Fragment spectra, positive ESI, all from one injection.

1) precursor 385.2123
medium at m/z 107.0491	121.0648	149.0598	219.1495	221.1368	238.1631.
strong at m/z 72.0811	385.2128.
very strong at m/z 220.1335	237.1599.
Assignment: Ion formula C22H29N2O4+; adduct and structure open. Eluted at 2.8 min.
Annotated peaks: 72.0811 C4H10N+ | 107.0491 C7H7O+ | 121.0648 C8H9O+ | 149.0598 C9H9O2+ | 219.1495 C13H19N2O+ loss of C9H10O3 | 220.1335 C13H18NO2+ loss of C9H11NO2 | 237.1599 C13H21N2O2+ loss of C9H8O2 | 385.2128 C22H29N2O4+ precursor

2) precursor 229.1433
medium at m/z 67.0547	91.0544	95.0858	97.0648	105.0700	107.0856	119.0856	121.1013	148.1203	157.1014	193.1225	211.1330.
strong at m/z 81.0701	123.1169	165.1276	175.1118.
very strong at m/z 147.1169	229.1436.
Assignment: [M+H]+ of C12H20O4. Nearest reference: FA 12:2;O2; the fit is partial. Belongs to fatty acid. Eluted at 2.9 min.
Annotated peaks: 67.0547 C5H7+ loss of C7H14O4 | 81.0701 C6H9+ loss of C6H12O4 | 91.0544 C7H7+ loss of C5H14O4 | 95.0858 C7H11+ loss of C5H10O4 | 97.0648 C6H9O+ loss of C6H12O3 | 105.0700 C8H9+ loss of C4H12O4 | 107.0856 C8H11+ loss of C4H10O4 | 119.0856 C9H11+ loss of C3H10O4 | 121.1013 C9H13+ loss of C3H8O4 | 123.1169 C9H15+ loss of C3H6O4 | 147.1169 C11H15+ loss of CH6O4 | 157.1014 C12H13+ loss of H8O4 | 165.1276 C11H17O+ loss of CH2O2 + H2O | 175.1118 C12H15O+ loss of 3 H2O | 193.1225 C12H17O2+ loss of 2 H2O | 229.1436 C12H21O4+ precursor

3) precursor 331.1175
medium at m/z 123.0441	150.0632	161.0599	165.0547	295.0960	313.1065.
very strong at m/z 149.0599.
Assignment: Likely formula C18H18O6 ([M+H]+, ion C18H19O6+). Class: Furanoid lignans. Eluted at 2.5 min.
Possible structures for C18H18O6 [M+H]+ (probability): 3,4-bis[(3,4-dihydroxyphenyl)methyl]oxolan-2-one, O=C1OCC(Cc2ccc(O)c(O)c2)C1Cc1ccc(O)c(O)c1 (0.13) | O=C1OCC(Cc2cc(O)cc(O)c2)C1Cc1cc(O)cc(O)c1 (in silico) (0.06) | none of these (0.81)
Annotated peaks: 123.0441 C7H7O2+ | 149.0599 C9H9O2+ loss of C9H10O4 | 161.0599 C10H9O2+ loss of C8H10O4 | 165.0547 C9H9O3+ loss of C9H10O3 | 295.0960 C18H15O4+ loss of 2 H2O | 313.1065 C18H17O5+ loss of H2O

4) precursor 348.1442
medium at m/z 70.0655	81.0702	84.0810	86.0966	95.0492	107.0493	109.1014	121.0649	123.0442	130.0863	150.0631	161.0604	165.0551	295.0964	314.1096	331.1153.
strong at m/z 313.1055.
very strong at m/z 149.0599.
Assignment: Ion formula C18H22NO6+; adduct and structure open. Class: Furanoid lignans. Eluted at 2.5 min.
Annotated peaks: 81.0702 C6H9+ | 95.0492 C6H7O+ | 107.0493 C7H7O+ | 109.1014 C8H13+ | 121.0649 C8H9O+ | 123.0442 C7H7O2+ | 149.0599 C9H9O2+ loss of C9H13NO4 | 161.0604 C10H9O2+ loss of C8H13NO4 | 165.0551 C9H9O3+ loss of C9H13NO3 | 295.0964 C18H15O4+ loss of 2 H2O + NH3 | 313.1055 C18H17O5+ loss of H2O + NH3

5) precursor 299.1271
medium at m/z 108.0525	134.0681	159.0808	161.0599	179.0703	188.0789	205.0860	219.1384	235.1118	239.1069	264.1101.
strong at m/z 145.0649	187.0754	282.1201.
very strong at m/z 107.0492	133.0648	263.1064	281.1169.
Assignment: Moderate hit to Enterolactone, c1ccc(O)cc1CC1C(=O)OCC1Cc1cccc(O)c1; C18H18O4 as [M+H]+. The formula is firmer than the structure. (Lignans, neolignans and related compounds / Furanoid lignans). Eluted at 2.8 min.
Annotated peaks: 107.0492 C7H7O+ loss of C11H12O3 | 133.0648 C9H9O+ loss of C9H10O3 | 145.0649 C10H9O+ loss of C8H10O3 | 159.0808 C11H11O+ loss of C7H8O3 | 161.0599 C10H9O2+ loss of C8H10O2 | 179.0703 C10H11O3+ loss of C8H8O | 187.0754 C12H11O2+ loss of C6H8O2 | 205.0860 C12H13O3+ loss of C6H6O | 235.1118 C17H15O+ loss of CH2O2 + H2O | 239.1069 C16H15O2+ loss of C2H4O2 | 263.1064 C18H15O2+ loss of 2 H2O | 281.1169 C18H17O3+ loss of H2O

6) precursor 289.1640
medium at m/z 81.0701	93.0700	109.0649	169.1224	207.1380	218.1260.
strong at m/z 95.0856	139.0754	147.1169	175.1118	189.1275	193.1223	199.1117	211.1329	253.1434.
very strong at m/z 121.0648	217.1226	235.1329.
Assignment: Likely formula C14H24O6 ([M+H]+, ion C14H25O6+). Eluted at 2.7 min.
Possible structures for C14H24O6 [M+H]+ (probability): 3,10-dihydroxy-4,9-dimethyldodec-6-enedioic acid, CC(CC=CCC(C)C(O)CC(=O)O)C(O)CC(=O)O (0.30) | none of these (0.70)
Annotated peaks: 81.0701 C6H9+ | 93.0700 C7H9+ loss of C7H16O6 | 95.0856 C7H11+ loss of C7H14O6 | 109.0649 C7H9O+ loss of C7H16O5 | 121.0648 C8H9O+ loss of C6H16O5 | 139.0754 C8H11O2+ loss of C6H14O4 | 147.1169 C11H15+ loss of C3H10O6 | 169.1224 C10H17O2+ loss of C4H8O4 | 175.1118 C12H15O+ loss of C2H10O5 | 189.1275 C13H17O+ loss of CH8O5 | 193.1223 C12H17O2+ loss of C2H8O4 | 199.1117 C14H15O+ loss of H10O5 | 207.1380 C13H19O2+ loss of CH6O4 | 211.1329 C12H19O3+ loss of C2H6O3 | 217.1226 C14H17O2+ loss of H8O4 | 235.1329 C14H19O3+ loss of 3 H2O | 253.1434 C14H21O4+ loss of 2 H2O

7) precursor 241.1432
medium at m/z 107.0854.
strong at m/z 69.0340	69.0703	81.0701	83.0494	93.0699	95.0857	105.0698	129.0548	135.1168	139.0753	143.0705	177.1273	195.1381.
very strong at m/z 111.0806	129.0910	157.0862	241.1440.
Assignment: Ion C13H21O4+; neutral C13H20O4, RDBE 4; structure open. Eluted at 2.6 min.
Annotated peaks: 69.0340 C4H5O+ loss of C9H16O3 | 69.0703 C5H9+ loss of C8H12O4 | 81.0701 C6H9+ loss of C7H12O4 | 83.0494 C5H7O+ loss of C8H14O3 | 93.0699 C7H9+ loss of C6H12O4 | 95.0857 C7H11+ loss of C6H10O4 | 105.0698 C8H9+ loss of C5H12O4 | 107.0854 C8H11+ loss of C5H10O4 | 111.0806 C7H11O+ loss of C6H10O3 | 129.0548 C6H9O3+ loss of C7H12O | 129.0910 C7H13O2+ loss of C6H8O2 | 135.1168 C10H15+ loss of C3H6O4 | 139.0753 C8H11O2+ loss of C5H10O2 | 143.0705 C7H11O3+ loss of C6H10O | 157.0862 C8H13O3+ loss of C5H8O | 177.1273 C12H17O+ loss of CH2O2 + H2O | 195.1381 C12H19O2+ loss of CH2O2 | 241.1440 C13H21O4+ precursor

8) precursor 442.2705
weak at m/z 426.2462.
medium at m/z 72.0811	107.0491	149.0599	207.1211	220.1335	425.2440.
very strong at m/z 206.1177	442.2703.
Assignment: Likely formula C25H35N3O4 ([M+H]+, ion C25H36N3O4+). Eluted at 2.5 min.
Possible structures for C25H35N3O4 [M+H]+ (probability): O=C(CCc1ccccc1O)NCCCCNCCCNC(=O)CCc1ccccc1O (in silico) (0.14) | none of these (0.86)
Annotated peaks: 72.0811 C4H10N+ | 107.0491 C7H7O+ | 149.0599 C9H9O2+ | 206.1177 C12H16NO2+ | 220.1335 C13H18NO2+ | 425.2440 C25H33N2O4+ loss of NH3 | 442.2703 C25H36N3O4+ precursor

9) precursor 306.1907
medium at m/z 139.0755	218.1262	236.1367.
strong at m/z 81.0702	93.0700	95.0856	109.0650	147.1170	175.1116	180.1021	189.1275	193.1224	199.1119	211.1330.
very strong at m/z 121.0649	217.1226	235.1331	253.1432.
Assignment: Likely formula C14H24O6 ([M+NH4]+, ion C14H28NO6+). Eluted at 2.8 min.
Possible structures for C14H24O6 [M+NH4]+ (probability): 3,10-dihydroxy-4,9-dimethyldodec-6-enedioic acid, CC(CC=CCC(C)C(O)CC(=O)O)C(O)CC(=O)O (0.29) | none of these (0.71)
Annotated peaks: 81.0702 C6H9+ | 93.0700 C7H9+ | 95.0856 C7H11+ | 109.0650 C7H9O+ loss of C7H19NO5 | 121.0649 C8H9O+ loss of C6H19NO5 | 139.0755 C8H11O2+ loss of C6H17NO4 | 147.1170 C11H15+ loss of C3H13NO6 | 175.1116 C12H15O+ loss of C2H13NO5 | 189.1275 C13H17O+ loss of CH11NO5 | 193.1224 C12H17O2+ loss of C2H11NO4 | 211.1330 C12H19O3+ loss of C2H9NO3 | 217.1226 C14H17O2+ loss of H11NO4 | 235.1331 C14H19O3+ loss of H9NO3 | 253.1432 C14H21O4+ loss of 2 H2O + NH3

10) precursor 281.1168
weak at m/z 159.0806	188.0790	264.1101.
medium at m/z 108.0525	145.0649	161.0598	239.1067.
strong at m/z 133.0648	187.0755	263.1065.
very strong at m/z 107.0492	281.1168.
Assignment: Ion formula C18H17O3+; adduct and structure open. Eluted at 2.8 min.
Annotated peaks: 107.0492 C7H7O+ loss of C11H10O2 | 133.0648 C9H9O+ loss of C9H8O2 | 145.0649 C10H9O+ loss of C8H8O2 | 159.0806 C11H11O+ loss of C7H6O2 | 161.0598 C10H9O2+ loss of C8H8O | 187.0755 C12H11O2+ loss of C6H6O | 239.1067 C16H15O2+ loss of C2H2O | 263.1065 C18H15O2+ loss of H2O | 281.1168 C18H17O3+ precursor

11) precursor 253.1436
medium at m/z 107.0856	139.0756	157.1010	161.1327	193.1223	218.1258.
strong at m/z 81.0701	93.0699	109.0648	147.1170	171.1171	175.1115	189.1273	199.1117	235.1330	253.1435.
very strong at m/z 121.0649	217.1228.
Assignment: Ion formula C14H21O4+; adduct and structure open. Eluted at 2.7 min.
Annotated peaks: 81.0701 C6H9+ loss of C8H12O4 | 93.0699 C7H9+ loss of C7H12O4 | 107.0856 C8H11+ loss of C6H10O4 | 109.0648 C7H9O+ loss of C7H12O3 | 121.0649 C8H9O+ loss of C6H12O3 | 139.0756 C8H11O2+ loss of C6H10O2 | 147.1170 C11H15+ loss of C3H6O4 | 157.1010 C12H13+ loss of C2H8O4 | 161.1327 C12H17+ loss of C2H4O4 | 171.1171 C13H15+ loss of CH6O4 | 175.1115 C12H15O+ loss of C2H6O3 | 189.1273 C13H17O+ loss of CH2O2 + H2O | 193.1223 C12H17O2+ loss of C2H4O2 | 199.1117 C14H15O+ loss of 3 H2O | 217.1228 C14H17O2+ loss of 2 H2O | 235.1330 C14H19O3+ loss of H2O | 253.1435 C14H21O4+ precursor

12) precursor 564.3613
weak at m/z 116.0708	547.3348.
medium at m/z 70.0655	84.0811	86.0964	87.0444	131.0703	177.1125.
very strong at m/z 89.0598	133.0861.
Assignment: Ion formula C24H54NO13+; adduct and structure open. Class: Organooxygen compounds. Eluted at 2.5 min.
Annotated peaks: 87.0444 C4H7O2+ | 89.0598 C4H9O2+ | 131.0703 C6H11O3+ | 133.0861 C6H13O3+ | 177.1125 C8H17O4+ | 547.3348 C24H51O13+ loss of NH3

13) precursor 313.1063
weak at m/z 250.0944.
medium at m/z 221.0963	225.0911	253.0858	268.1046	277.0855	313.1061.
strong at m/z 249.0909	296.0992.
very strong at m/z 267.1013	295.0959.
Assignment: Likely formula C18H16O5 ([M+H]+, ion C18H17O5+). Eluted at 2.9 min.
Annotated peaks: 221.0963 C16H13O+ loss of C2H4O4 | 225.0911 C15H13O2+ loss of C3H4O3 | 249.0909 C17H13O2+ loss of CH2O2 + H2O | 253.0858 C16H13O3+ loss of C2H4O2 | 267.1013 C17H15O3+ loss of CH2O2 | 277.0855 C18H13O3+ loss of 2 H2O | 295.0959 C18H15O4+ loss of H2O | 313.1061 C18H17O5+ precursor

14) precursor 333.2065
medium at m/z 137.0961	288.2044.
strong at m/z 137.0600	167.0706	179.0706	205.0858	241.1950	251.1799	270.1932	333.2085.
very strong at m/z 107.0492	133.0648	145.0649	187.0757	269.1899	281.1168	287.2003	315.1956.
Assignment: Precursor ion composition C20H29O4+; no structure assigned. Eluted at 2.7 min.
Annotated peaks: 107.0492 C7H7O+ | 133.0648 C9H9O+ | 137.0600 C8H9O2+ loss of C12H20O2 | 137.0961 C9H13O+ loss of C11H16O3 | 145.0649 C10H9O+ loss of C10H20O3 | 167.0706 C9H11O3+ loss of C11H18O | 179.0706 C10H11O3+ loss of C10H18O | 187.0757 C12H11O2+ loss of C8H18O2 | 205.0858 C12H13O3+ loss of C8H16O | 241.1950 C18H25+ loss of C2H4O4 | 251.1799 C19H23+ loss of CH6O4 | 269.1899 C19H25O+ loss of CH2O2 + H2O | 287.2003 C19H27O2+ loss of CH2O2 | 315.1956 C20H27O3+ loss of H2O | 333.2085 C20H29O4+ precursor

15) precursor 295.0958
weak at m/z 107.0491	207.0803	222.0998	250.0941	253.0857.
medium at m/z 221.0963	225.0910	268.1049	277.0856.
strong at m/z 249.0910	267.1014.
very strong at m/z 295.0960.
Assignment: Ion formula C18H15O4+; adduct and structure open. Eluted at 2.9 min.
Annotated peaks: 107.0491 C7H7O+ loss of C11H8O3 | 207.0803 C15H11O+ loss of C3H4O3 | 221.0963 C16H13O+ loss of C2H2O3 | 225.0910 C15H13O2+ loss of C3H2O2 | 249.0910 C17H13O2+ loss of CH2O2 | 253.0857 C16H13O3+ loss of C2H2O | 267.1014 C17H15O3+ loss of CO | 277.0856 C18H13O3+ loss of H2O | 295.0960 C18H15O4+ precursor

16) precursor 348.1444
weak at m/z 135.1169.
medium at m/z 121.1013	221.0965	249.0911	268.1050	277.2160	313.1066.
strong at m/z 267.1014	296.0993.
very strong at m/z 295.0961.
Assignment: Likely formula C18H18O6 ([M+NH4]+, ion C18H22NO6+). Eluted at 2.9 min.
Possible structures for C18H18O6 [M+NH4]+ (probability): O=C(O)CCc1ccc(O)c(-c2cc(CCC(=O)O)ccc2O)c1 (0.21) | 2,2-bis(3-hydroxyphenyl)hexanedioic acid, O=C(O)CCCC(C(=O)O)(c1cccc(O)c1)c1cccc(O)c1 (0.05) | none of these (0.74)
Annotated peaks: 121.1013 C9H13+ | 135.1169 C10H15+ | 221.0965 C16H13O+ loss of C2H9NO5 | 249.0911 C17H13O2+ loss of CH9NO4 | 267.1014 C17H15O3+ loss of CH7NO3 | 295.0961 C18H15O4+ loss of 2 H2O + NH3 | 313.1066 C18H17O5+ loss of H2O + NH3

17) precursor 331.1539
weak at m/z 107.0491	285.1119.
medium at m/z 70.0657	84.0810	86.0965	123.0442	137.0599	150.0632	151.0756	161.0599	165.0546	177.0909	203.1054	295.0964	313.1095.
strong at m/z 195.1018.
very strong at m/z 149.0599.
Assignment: Likely formula C19H22O5 ([M+H]+, ion C19H23O5+). Eluted at 2.5 min.
Possible structures for C19H22O5 [M+H]+ (probability): COc1ccc2c(c1CCCO)OC(c1ccc(O)cc1O)CC2 (in silico) (0.14) | none of these (0.86)
Annotated peaks: 107.0491 C7H7O+ | 123.0442 C7H7O2+ | 137.0599 C8H9O2+ loss of C11H14O3 | 149.0599 C9H9O2+ loss of C10H14O3 | 151.0756 C9H11O2+ loss of C10H12O3 | 161.0599 C10H9O2+ loss of C9H14O3 | 165.0546 C9H9O3+ loss of C10H14O2 | 177.0909 C11H13O2+ loss of C8H10O3 | 195.1018 C11H15O3+ loss of C8H8O2 | 285.1119 C17H17O4+ loss of C2H6O

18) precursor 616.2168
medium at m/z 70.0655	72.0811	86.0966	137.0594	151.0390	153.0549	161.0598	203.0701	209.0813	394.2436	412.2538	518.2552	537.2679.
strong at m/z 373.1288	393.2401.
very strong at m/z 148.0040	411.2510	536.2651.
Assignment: Likely formula C26H43NO10S2 ([M+Na]+, ion C26H43NNaO10S2+). Class: Steroids and steroid derivatives. Eluted at 3.0 min.
Possible structures for C26H43NO10S2 [M+Na]+ (probability): CC(CCC(=O)NCCS(=O)(=O)O)C1CCC2C3C(=O)CC4CC(OS(=O)(=O)O)CCC4(C)C3CC(O)C12C (in silico) (0.07) | CC(CCC(=O)NCCS(=O)(=O)O)C1CCC2C3C(OS(=O)(=O)O)CC4CC(=O)CCC4(C)C3CC(O)C12C (in silico) (0.04) | none of these (0.89)
Annotated peaks: 70.0655 C4H8N+ | 72.0811 C4H10N+ | 86.0966 C5H12N+ | 137.0594 C8H9O2+ | 148.0040 C2H7NNaO3S+ | 151.0390 C8H7O3+ | 153.0549 C8H9O3+ | 161.0598 C10H9O2+ | 203.0701 C12H11O3+ | 209.0813 C11H13O4+ | 411.2510 C24H36NaO4+ | 518.2552 C26H41NNaO6S+ loss of H2O4S | 536.2651 C26H43NNaO7S+ loss of SO3

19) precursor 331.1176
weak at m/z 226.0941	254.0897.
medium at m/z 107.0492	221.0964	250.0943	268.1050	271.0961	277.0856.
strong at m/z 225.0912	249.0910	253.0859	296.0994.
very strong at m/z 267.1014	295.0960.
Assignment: Likely formula C18H18O6 ([M+H]+, ion C18H19O6+). Eluted at 2.9 min.
Possible structures for C18H18O6 [M+H]+ (probability): O=C(O)CCc1ccc(O)c(-c2cc(CCC(=O)O)ccc2O)c1 (0.26) | O=C(O)CCc1ccc(Oc2cc(CCC(=O)O)ccc2O)cc1 (0.08) | none of these (0.66)
Annotated peaks: 107.0492 C7H7O+ | 221.0964 C16H13O+ loss of C2H6O5 | 225.0912 C15H13O2+ loss of C3H6O4 | 249.0910 C17H13O2+ loss of CH6O4 | 253.0859 C16H13O3+ loss of C2H6O3 | 267.1014 C17H15O3+ loss of CH2O2 + H2O | 271.0961 C16H15O4+ loss of C2H4O2 | 277.0856 C18H13O3+ loss of 3 H2O | 295.0960 C18H15O4+ loss of 2 H2O

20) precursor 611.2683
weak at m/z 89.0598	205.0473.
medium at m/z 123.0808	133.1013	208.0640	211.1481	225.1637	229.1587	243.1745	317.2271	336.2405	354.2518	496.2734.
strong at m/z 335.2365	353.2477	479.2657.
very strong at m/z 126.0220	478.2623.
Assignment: Likely formula C26H43NO10S2 ([M+NH4]+, ion C26H47N2O10S2+). Class: Steroids and steroid derivatives. Eluted at 2.9 min.
Possible structures for C26H43NO10S2 [M+NH4]+ (probability): Taurocholenate sulfate, CC(C=CC(=O)NCCS(=O)(=O)O)C1CCC2C3C(O)CC4CC(OS(=O)(=O)O)CCC4(C)C3CC(O)C12C (0.10) | CC(CCC(=O)NCCS(=O)(=O)O)C1CCC2C3C(OS(=O)(=O)O)CC4CC(=O)CCC4(C)C3CC(O)C12C (in silico) (0.07) | CC(CCC(=O)NCCS(=O)(=O)O)C1CCC2C3C(O)CC4CC(=O)CCC4(C)C3CC(OS(=O)(=O)O)C12C (in silico) (0.04) | none of these (0.79)
Annotated peaks: 89.0598 C4H9O2+ | 123.0808 C8H11O+ | 126.0220 C2H8NO3S+ | 133.1013 C10H13+ | 205.0473 C7H13N2OS2+ | 208.0640 C7H14NO4S+ | 211.1481 C16H19+ | 225.1637 C17H21+ | 229.1587 C16H21O+ | 243.1745 C17H23O+ | 478.2623 C22H40NO10+ loss of C4H7NS2 | 496.2734 C23H46NO6S2+ loss of C3HNO4

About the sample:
Species: Mus musculus
Mass spectrometer: Q Exactive
Study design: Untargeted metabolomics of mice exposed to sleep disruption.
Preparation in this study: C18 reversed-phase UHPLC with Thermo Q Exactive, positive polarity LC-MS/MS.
Strain: C57BL/6N
Method: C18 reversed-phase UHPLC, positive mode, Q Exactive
Treatment: sleep disruption (group not specified)
Data set: ONR MouseStudy
